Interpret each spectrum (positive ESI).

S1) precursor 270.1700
76.0399 100 C2H6NO2+ (C12H18O2 lost)
79.0548 43 C6H7+ (C8H17NO4 lost)
81.0703 16 C6H9+ (C8H15NO4 lost)
91.0545 16 C7H7+ (C7H17NO4 lost)
93.0705 67 C7H9+ (C7H15NO4 lost)
107.0859 59 C8H11+ (C6H13NO4 lost)
133.1010 36 C10H13+ (C4H11NO4 lost)
135.1170 77 C10H15+ (C4H9NO4 lost)
149.1323 44 C11H17+ (C3H7NO4 lost)
153.1276 52 C10H17O+ (C4H7NO3 lost)
177.1276 56 C12H17O+ (C2H7NO3 lost)
229.2345 24
252.1595 53 C14H22NO3+ (H2O lost)
270.1697 70 C14H24NO4+ precursor
Interpretation: C14H24NO4+; most likely C14H23NO4 as [M+H]+. No structure assigned. Class: Carboxylic acids and derivatives. Estimated probability 0.70. Retention time: 232 s.
Candidates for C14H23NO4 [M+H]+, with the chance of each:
  CCCCCC1C(=O)CCC1CC(=O)NCC(=O)O (in silico), p=12%
  none of these, p=88%

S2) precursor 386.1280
106.0654 6 C7H8N+
108.0444 8 C6H6NO+
215.0885 7
216.0960 7
229.1083 48 C12H13N4O+ (C6H7NO2S lost)
230.1120 100 C15H18S+•
231.1206 36 C15H19S+ (C3HN5O3 lost)
232.1275 22
321.1523 4
Interpretation: C18H20N5O3S+; most likely C18H19N5O3S as [M+H]+. No structure assigned. Class: Benzene and substituted derivatives. Estimated probability 0.95. Retention time: 307 s.
Candidates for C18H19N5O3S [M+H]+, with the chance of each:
  Nc1ccc(S(=O)(=O)Nc2nc3ccccc3nc2N2CCOCC2)cc1, p=11%
  none of these, p=89%

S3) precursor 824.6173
60.0816 6 C3H10N+
71.0736 5
86.0970 36 C5H12N+
125.0000 21 C2H6O4P+
184.0735 100 C5H15NO4P+
Interpretation: Ion formula C47H87NO8P+; adduct and structure open. Class: Glycerophospholipids. Estimated probability 0.99. Retention time: 558 s.

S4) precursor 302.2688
57.0706 74 C4H9+
60.0451 5 C2H6NO+
70.0657 18 C4H8N+
71.0861 46 C5H11+
85.1015 24 C6H13+
88.0762 100 C4H10NO+
106.0865 69 C4H12NO2+ (C13H24O lost)
237.9076 5
241.2161 34 C15H29O2+ (C2H7NO lost)
278.8981 9
284.2945 5
302.2686 56 C17H36NO3+ precursor
Interpretation: C17H36NO3+; most likely C17H35NO3 as [M+H]+. No structure assigned. Class: Fatty Acyls. Estimated probability 0.96. Retention time: 368 s.
Candidates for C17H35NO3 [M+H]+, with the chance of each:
  N,N-bis(2-hydroxyethyl)tridecanamide, CCCCCCCCCCCCC(=O)N(CCO)CCO, p=16%
  none of these, p=84%

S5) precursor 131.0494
71.9299 18
72.9378 6
89.9404 11
95.0496 4
103.0546 100 C8H7+ (CO lost)
107.9508 19
125.9612 15
131.0493 30 C9H7O+ precursor
Interpretation: Ion formula C9H7O+; adduct and structure open. Estimated probability 1.00. Retention time: 219 s.

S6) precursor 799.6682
60.0815 6 C3H10N+
71.0735 4
86.0969 34 C5H12N+
98.9845 4 H4O4P+
124.9999 23 C2H6O4P+
184.0734 100 C5H15NO4P+
Interpretation: sphingomyelin; SM 41:2;O2; C46H91N2O6P; [M+H]+. Retention time: 529 s.

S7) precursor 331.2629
67.0549 25 C5H7+
79.0548 16 C6H7+
81.0704 36 C6H9+
91.0547 21 C7H7+
93.0703 16 C7H9+
95.0860 28 C7H11+
105.0702 19 C8H9+
107.0858 17 C8H11+
109.1013 16 C8H13+
119.0857 22 C9H11+
121.1015 14 C9H13+
133.1015 20 C10H13+ (C12H22O2 lost)
147.1167 13 C11H15+ (C11H20O2 lost)
331.2629 100 C22H35O2+ precursor
Interpretation: Ion formula C22H35O2+; adduct and structure open. Estimated probability 1.00. Retention time: 493 s.

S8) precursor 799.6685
60.0815 5 C3H10N+
86.0969 33 C5H12N+
125.0000 21 C2H6O4P+
184.0734 100 C5H15NO4P+
Interpretation: SM 41:2;O2, C46H91N2O6P, [M+H]+; sphingomyelin by its class-specific fragments. Only the total of carbons and double bonds is known. Retention time: 549 s.

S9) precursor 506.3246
57.0707 11 C4H9+
62.0608 19 C2H8NO+
67.0549 26 C5H7+
69.0704 16 C5H9+
71.0735 18
81.0704 24 C6H9+
86.0969 100 C5H12N+
95.0862 22 C7H11+
98.9847 21 H4O4P+
109.1016 12 C8H13+
125.0000 28 C2H6O4P+
163.0157 19 C5H8O4P+
184.0742 14 C5H15NO4P+
365.3044 73 C23H41O3+ (C2H8NO4P lost)
Interpretation: Tentative composition C25H49NO7P+. Estimated probability 0.64. Retention time: 410 s.

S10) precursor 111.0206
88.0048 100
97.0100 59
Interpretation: No confident match or formula. Retention time: 179 s.

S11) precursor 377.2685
81.0703 10 C6H9+
89.0600 12
93.0700 9 C7H9+
105.0702 26 C8H9+
121.1018 7 C9H13+
131.0854 10 C10H11+
133.1010 24 C10H13+
159.1171 44 C12H15+
185.1328 7 C14H17+ (C9H20O4 lost)
195.1230 7
323.2368 13 C23H31O+ (3 H2O lost)
341.2471 100 C23H33O2+ (2 H2O lost)
359.2582 69 C23H35O3+ (H2O lost)
377.2681 8 C23H37O4+ precursor
Interpretation: Ion formula C23H37O4+; adduct and structure open. Class: Steroids and steroid derivatives. Estimated probability 1.00. Retention time: 290 s.

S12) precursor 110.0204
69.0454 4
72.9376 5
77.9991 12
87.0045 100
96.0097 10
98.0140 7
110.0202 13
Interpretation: No annotation. Retention time: 492 s.

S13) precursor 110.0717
67.0297 1 C3H3N2+ (C2H5N lost)
68.0501 8 C4H6N+ (CH2N2 lost)
69.0454 16 C3H5N2+ (C2H3N lost)
77.9993 1
83.0609 4 C4H7N2+ (HCN lost)
87.0045 10
93.0451 3 C5H5N2+ (NH3 lost)
96.0098 1
110.0716 100 C5H8N3+ precursor
Interpretation: Ion formula C5H8N3+; adduct and structure open. Estimated probability 1.00. Retention time: 570 s.

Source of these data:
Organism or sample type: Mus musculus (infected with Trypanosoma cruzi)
Instrument: Q Exactive
Study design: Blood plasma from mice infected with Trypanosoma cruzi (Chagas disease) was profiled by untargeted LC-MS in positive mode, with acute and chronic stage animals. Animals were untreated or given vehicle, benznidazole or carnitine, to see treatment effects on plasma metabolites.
Latitude and longitude as deposited: 35.19 N, 97.44 W
Treatment: vehicle
Health: acute Chagas disease
Material: blood plasma
Method: polar C18, positive mode, Q Exactive
Extract: methanol (100%)
Data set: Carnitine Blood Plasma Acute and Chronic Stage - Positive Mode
